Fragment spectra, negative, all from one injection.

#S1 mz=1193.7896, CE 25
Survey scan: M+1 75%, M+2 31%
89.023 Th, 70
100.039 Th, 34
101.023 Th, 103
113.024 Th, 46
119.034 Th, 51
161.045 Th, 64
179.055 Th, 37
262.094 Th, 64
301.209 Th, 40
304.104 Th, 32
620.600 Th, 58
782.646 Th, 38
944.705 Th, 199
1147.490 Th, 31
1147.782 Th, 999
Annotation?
Composition C61H113N2O20-; not identified further. Class: Sphingolipids. Estimated probability 0.97. Eluted at 693 s.
Peaks: m/z 101.023 C4H5O3- | m/z 113.024 C5H5O3- | m/z 119.034 C4H7O4- | m/z 161.045 C6H9O5- | m/z 262.094 C10H16NO7- | m/z 944.705 C52H98NO13- | m/z 1147.782 C60H111N2O18-

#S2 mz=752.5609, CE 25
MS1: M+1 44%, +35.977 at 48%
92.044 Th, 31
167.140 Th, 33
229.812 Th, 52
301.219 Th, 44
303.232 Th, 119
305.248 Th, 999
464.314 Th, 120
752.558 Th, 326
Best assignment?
Ion C43H79NO7P-, likely [M-H]- of C43H80NO7P; structure open. Class: Glycerophospholipids. Estimated probability 0.97. Eluted at 694 s.
Peaks: m/z 303.232 C20H31O2- | m/z 305.248 C20H33O2- | m/z 464.314 C23H47NO6P- | m/z 752.558 precursor

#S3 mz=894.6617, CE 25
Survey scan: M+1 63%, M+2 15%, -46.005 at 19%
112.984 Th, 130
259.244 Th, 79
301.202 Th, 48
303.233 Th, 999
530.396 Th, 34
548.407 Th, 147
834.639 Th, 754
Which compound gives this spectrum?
Composition C51H93NO9P-; not identified further. Class: Glycerophospholipids. Estimated probability 0.97. Eluted at 695 s.
Peaks: m/z 301.202 C16H29O5- | m/z 303.233 C20H31O2- | m/z 548.407 C29H59NO6P- | m/z 834.639 C49H89NO7P-

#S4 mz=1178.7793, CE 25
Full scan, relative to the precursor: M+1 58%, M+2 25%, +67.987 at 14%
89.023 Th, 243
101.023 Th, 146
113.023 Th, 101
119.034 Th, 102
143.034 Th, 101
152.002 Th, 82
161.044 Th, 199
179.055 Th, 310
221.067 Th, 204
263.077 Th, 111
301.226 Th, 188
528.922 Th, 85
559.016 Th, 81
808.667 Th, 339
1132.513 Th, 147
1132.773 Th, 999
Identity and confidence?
Composition C61H112NO20-; not identified further. Class: Sphingolipids. Estimated probability 0.98. Eluted at 697 s.
Peaks: m/z 119.034 C4H7O4- | m/z 143.034 C6H7O4- | m/z 161.044 C6H9O5- | m/z 179.055 C6H11O6- | m/z 221.067 C8H13O7- | m/z 263.077 C10H15O8- | m/z 808.667 C48H90NO8- | m/z 1132.773 C60H110NO18-

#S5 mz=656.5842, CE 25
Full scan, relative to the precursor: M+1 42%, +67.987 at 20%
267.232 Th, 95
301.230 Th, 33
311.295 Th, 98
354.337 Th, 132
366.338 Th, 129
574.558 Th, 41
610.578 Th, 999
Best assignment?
Composition C39H78NO6-; not identified further. Class: Sphingolipids. Estimated probability 1.00. Eluted at 698 s.
Peaks: m/z 267.232 C17H31O2- | m/z 311.295 C20H39O2- | m/z 354.337 C22H44NO2- | m/z 366.338 C23H44NO2- | m/z 610.578 C38H76NO4-

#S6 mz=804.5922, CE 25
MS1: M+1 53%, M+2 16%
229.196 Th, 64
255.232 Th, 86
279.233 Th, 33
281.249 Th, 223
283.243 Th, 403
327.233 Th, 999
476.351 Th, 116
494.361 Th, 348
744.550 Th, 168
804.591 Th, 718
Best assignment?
Composition C47H83NO7P-; not identified further. Class: Glycerophospholipids. Estimated probability 0.98. Eluted at 700 s.
Peaks: m/z 229.196 C17H25- | m/z 255.232 C16H31O2- | m/z 281.249 C18H33O2- | m/z 283.243 C21H31- | m/z 327.233 C22H31O2- | m/z 476.351 C25H51NO5P- | m/z 494.361 C25H53NO6P- | m/z 804.591 precursor

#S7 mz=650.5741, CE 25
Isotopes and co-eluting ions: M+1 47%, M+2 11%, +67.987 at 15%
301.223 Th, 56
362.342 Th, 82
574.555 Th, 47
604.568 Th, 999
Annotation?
Composition C40H76NO5-; not identified further. Class: Sphingolipids. Estimated probability 1.00. Eluted at 700 s.
Peaks: m/z 362.342 C24H44NO- | m/z 574.555 C38H72NO2- | m/z 604.568 C39H74NO3-

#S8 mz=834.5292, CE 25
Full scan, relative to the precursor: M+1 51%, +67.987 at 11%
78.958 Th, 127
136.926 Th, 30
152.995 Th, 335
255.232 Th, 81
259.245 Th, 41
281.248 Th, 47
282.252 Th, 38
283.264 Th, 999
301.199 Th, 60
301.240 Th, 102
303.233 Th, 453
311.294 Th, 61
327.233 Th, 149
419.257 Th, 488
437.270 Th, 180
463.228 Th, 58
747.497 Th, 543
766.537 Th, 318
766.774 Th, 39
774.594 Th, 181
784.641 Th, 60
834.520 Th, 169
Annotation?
Level 3: PS 18:0_22:6 | C46H78NO10P | [M-H]-. Eluted at 702 s.
Peaks: m/z 152.995 C3H6O5P- | m/z 255.232 C16H31O2- | m/z 281.248 C18H33O2- | m/z 283.264 C18H35O2- | m/z 301.240 C20H31NO-• | m/z 303.233 C20H31O2- | m/z 311.294 C20H39O2- | m/z 327.233 C22H31O2- | m/z 419.257 C21H40O6P- | m/z 437.270 C28H37O4- | m/z 747.497 C43H72O8P- | m/z 834.520 precursor

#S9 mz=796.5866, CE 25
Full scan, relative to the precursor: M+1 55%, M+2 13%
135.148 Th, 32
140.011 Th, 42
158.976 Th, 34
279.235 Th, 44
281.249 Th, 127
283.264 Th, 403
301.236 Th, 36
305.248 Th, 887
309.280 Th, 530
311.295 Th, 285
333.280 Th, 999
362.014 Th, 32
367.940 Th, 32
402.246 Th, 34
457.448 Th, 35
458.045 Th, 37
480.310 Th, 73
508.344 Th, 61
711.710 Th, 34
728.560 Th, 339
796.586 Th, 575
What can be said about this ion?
Fragments are those of a phosphatidylethanolamine. Mass fits PE 40:3, C45H84NO8P, as [M-H]-. Eluted at 703 s.
Peaks: m/z 140.011 C2H7NO4P- | m/z 281.249 C18H33O2- | m/z 283.264 C18H35O2- | m/z 305.248 C20H33O2- | m/z 309.280 C20H37O2- | m/z 311.295 C20H39O2- | m/z 333.280 C22H37O2- | m/z 480.310 C23H47NO7P- | m/z 728.560 C41H79NO7P- | m/z 796.586 precursor

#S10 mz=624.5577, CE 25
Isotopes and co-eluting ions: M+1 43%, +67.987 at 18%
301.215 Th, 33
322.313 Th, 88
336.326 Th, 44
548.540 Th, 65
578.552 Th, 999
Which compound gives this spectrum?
Composition C38H74NO5-; not identified further. Class: Sphingolipids. Estimated probability 1.00. Eluted at 704 s.
Peaks: m/z 548.540 C36H70NO2- | m/z 578.552 C37H72NO3-

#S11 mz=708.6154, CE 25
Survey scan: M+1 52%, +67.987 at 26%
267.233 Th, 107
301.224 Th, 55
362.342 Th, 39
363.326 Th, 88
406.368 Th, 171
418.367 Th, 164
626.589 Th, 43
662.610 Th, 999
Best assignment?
Composition C43H82NO6-; not identified further. Class: Sphingolipids. Estimated probability 0.99. Eluted at 705 s.
Peaks: m/z 267.233 C17H31O2- | m/z 363.326 C24H43O2- | m/z 406.368 C26H48NO2- | m/z 626.589 C42H76NO2- | m/z 662.610 C42H80NO4-

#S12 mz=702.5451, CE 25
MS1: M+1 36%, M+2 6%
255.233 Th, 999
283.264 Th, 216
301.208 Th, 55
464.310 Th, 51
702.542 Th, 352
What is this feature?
Composition C39H77NO7P-; not identified further. Class: Glycerophospholipids. Estimated probability 0.99. Eluted at 705 s.
Peaks: m/z 255.233 C16H31O2- | m/z 283.264 C18H35O2- | m/z 702.542 precursor

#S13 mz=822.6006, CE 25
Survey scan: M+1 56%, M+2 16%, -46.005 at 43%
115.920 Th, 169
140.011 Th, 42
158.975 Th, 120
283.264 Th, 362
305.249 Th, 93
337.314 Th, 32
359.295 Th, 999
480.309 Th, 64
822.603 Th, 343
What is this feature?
Head-group and chain ions give phosphatidylethanolamine: PE 18:0_24:4, C47H86NO8P, [M-H]-. Eluted at 705 s.
Peaks: m/z 140.011 C2H7NO4P- | m/z 283.264 C18H35O2- | m/z 305.249 C20H33O2- | m/z 359.295 C24H39O2- | m/z 480.309 C23H47NO7P- | m/z 822.603 precursor

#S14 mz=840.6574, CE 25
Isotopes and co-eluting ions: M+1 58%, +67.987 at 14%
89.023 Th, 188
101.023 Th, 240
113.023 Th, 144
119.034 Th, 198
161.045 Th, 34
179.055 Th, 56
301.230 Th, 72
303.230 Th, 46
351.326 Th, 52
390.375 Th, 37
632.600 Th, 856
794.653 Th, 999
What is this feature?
Composition C48H90NO10-; not identified further. Estimated probability 1.00. Eluted at 706 s.
Peaks: m/z 101.023 C4H5O3- | m/z 113.023 C5H5O3- | m/z 119.034 C4H7O4- | m/z 179.055 C6H11O6- | m/z 351.326 C23H43O2- | m/z 632.600 C41H78NO3- | m/z 794.653 C47H88NO8-

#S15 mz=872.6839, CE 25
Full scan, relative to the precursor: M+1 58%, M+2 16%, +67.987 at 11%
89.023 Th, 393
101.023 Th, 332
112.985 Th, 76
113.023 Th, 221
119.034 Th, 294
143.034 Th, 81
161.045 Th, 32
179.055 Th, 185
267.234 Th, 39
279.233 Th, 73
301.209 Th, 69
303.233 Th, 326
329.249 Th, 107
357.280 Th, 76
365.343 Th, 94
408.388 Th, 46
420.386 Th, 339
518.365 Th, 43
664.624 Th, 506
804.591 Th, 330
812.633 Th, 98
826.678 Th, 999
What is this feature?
Composition C49H94NO11-; not identified further. Estimated probability 0.92. Eluted at 707 s.
Peaks: m/z 101.023 C4H5O3- | m/z 119.034 C4H7O4- | m/z 143.034 C6H7O4- | m/z 179.055 C6H11O6- | m/z 279.233 C18H31O2- | m/z 303.233 C20H31O2- | m/z 357.280 C24H37O2- | m/z 365.343 C24H45O2- | m/z 664.624 C42H82NO4- | m/z 826.678 C48H92NO9-

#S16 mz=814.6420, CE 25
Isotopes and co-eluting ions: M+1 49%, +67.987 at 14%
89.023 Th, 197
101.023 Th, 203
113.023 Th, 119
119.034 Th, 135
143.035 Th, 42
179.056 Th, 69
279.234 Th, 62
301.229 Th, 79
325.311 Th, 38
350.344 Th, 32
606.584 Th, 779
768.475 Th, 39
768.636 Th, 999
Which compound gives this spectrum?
Composition C46H88NO10-; not identified further. Estimated probability 1.00. Eluted at 708 s.
Peaks: m/z 143.035 C6H7O4- | m/z 179.056 C6H11O6- | m/z 279.234 C18H31O2- | m/z 606.584 C39H76NO3- | m/z 768.636 C45H86NO8-

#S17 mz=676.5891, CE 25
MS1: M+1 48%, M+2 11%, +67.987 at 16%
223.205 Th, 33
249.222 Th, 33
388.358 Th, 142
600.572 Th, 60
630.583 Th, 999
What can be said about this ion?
Composition C42H78NO5-; not identified further. Class: Sphingolipids. Estimated probability 1.00. Eluted at 709 s.
Peaks: m/z 388.358 C26H46NO- | m/z 600.572 C40H74NO2- | m/z 630.583 C41H76NO3-

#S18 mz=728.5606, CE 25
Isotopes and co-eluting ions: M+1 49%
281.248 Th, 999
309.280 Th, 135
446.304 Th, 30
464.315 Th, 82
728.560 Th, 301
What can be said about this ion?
Composition C41H79NO7P-; not identified further. Class: Glycerophospholipids. Estimated probability 1.00. Eluted at 710 s.
Peaks: m/z 281.248 C18H33O2- | m/z 309.280 C20H37O2- | m/z 464.315 C23H47NO6P- | m/z 728.560 precursor

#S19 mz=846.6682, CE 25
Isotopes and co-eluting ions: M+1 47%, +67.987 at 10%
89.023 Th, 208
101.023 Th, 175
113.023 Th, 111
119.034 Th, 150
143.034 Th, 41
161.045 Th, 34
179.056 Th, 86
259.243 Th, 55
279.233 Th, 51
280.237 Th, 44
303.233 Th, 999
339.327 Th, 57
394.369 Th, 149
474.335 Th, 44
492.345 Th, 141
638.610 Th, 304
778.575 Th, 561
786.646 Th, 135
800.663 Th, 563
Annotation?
Composition C47H92NO11-; not identified further. Class: Fatty Acyls. Estimated probability 0.98. Eluted at 710 s.
Peaks: m/z 113.023 C5H5O3- | m/z 119.034 C4H7O4- | m/z 143.034 C6H7O4- | m/z 179.056 C6H11O6- | m/z 259.243 C19H31- | m/z 279.233 C18H31O2- | m/z 303.233 C20H31O2- | m/z 339.327 C22H43O2- | m/z 394.369 C25H48NO2- | m/z 638.610 C40H80NO4- | m/z 786.646 C45H88NO9- | m/z 800.663 C46H90NO9-

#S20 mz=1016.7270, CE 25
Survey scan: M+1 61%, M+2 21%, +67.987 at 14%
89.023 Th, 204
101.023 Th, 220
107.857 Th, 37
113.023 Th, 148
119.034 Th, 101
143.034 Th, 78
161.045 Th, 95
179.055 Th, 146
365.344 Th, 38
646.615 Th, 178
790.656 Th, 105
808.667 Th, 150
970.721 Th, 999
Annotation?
Composition C55H102NO15-; not identified further. Class: Sphingolipids. Estimated probability 0.98. Eluted at 711 s.
Peaks: m/z 101.023 C4H5O3- | m/z 113.023 C5H5O3- | m/z 119.034 C4H7O4- | m/z 143.034 C6H7O4- | m/z 161.045 C6H9O5- | m/z 179.055 C6H11O6- | m/z 646.615 C42H80NO3- | m/z 790.656 C48H88NO7- | m/z 808.667 C48H90NO8- | m/z 970.721 C54H100NO13-

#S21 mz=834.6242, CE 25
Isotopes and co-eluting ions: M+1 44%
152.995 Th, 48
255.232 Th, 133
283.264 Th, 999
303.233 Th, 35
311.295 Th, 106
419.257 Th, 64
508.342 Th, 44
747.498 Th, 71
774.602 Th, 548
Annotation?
Lipid: PC 18:0_18:0 (C44H88NO8P, [M+HCOO]-). Eluted at 712 s.
Peaks: m/z 152.995 C3H6O5P- | m/z 255.232 C16H31O2- | m/z 283.264 C18H35O2- | m/z 311.295 C20H39O2- | m/z 419.257 C21H40O6P- | m/z 774.602 C43H85NO8P-

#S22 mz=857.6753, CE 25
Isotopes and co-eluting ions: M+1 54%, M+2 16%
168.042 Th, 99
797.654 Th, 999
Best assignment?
Lipid SM 42:2;O2 (C47H93N2O6P, [M+HCOO]-); chains and positions are not fixed. Estimated probability 1.00. Eluted at 715 s.
Peaks: m/z 168.042 C4H11NO4P- | m/z 797.654 C46H90N2O6P-

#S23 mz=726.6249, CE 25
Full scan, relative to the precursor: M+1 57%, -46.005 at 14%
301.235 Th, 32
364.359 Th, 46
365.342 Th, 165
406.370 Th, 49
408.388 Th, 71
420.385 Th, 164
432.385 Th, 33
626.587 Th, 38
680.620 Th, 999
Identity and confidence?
Composition C43H84NO7-; not identified further. Class: Sphingolipids. Estimated probability 1.00. Eluted at 716 s.
Peaks: m/z 364.359 C24H46NO- | m/z 365.342 C24H45O2- | m/z 406.370 C26H48NO2- | m/z 420.385 C27H50NO2- | m/z 680.620 C42H82NO5-

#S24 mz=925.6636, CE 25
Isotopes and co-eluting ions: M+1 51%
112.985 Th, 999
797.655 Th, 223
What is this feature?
Composition C49H95N2NaO10P-; not identified further. This ion alone may not settle the call. Estimated probability 0.98. Eluted at 717 s.
Peaks: m/z 112.985 C2H2NaO4- | m/z 797.655 C46H90N2O6P-

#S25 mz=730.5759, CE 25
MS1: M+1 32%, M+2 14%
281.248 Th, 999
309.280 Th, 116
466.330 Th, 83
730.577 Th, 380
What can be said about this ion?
Ion C41H81NO7P-, likely [M-H]- of C41H82NO7P; structure open. Class: Glycerophospholipids. Estimated probability 0.98. Eluted at 717 s.
Peaks: m/z 281.248 C18H33O2- | m/z 309.280 C20H37O2- | m/z 466.330 C23H49NO6P- | m/z 730.577 precursor

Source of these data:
Sample origin: Mus musculus
Acquired on: Thermo Q Exactive Plus Orbitrap
Study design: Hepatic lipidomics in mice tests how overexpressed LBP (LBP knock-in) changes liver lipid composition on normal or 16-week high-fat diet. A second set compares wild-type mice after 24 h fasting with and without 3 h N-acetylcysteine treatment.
Treatment: 24 h fasting, no NAC
Material: liver
Method: negative mode, reversed phase C18
Genotype: wild type
Sample: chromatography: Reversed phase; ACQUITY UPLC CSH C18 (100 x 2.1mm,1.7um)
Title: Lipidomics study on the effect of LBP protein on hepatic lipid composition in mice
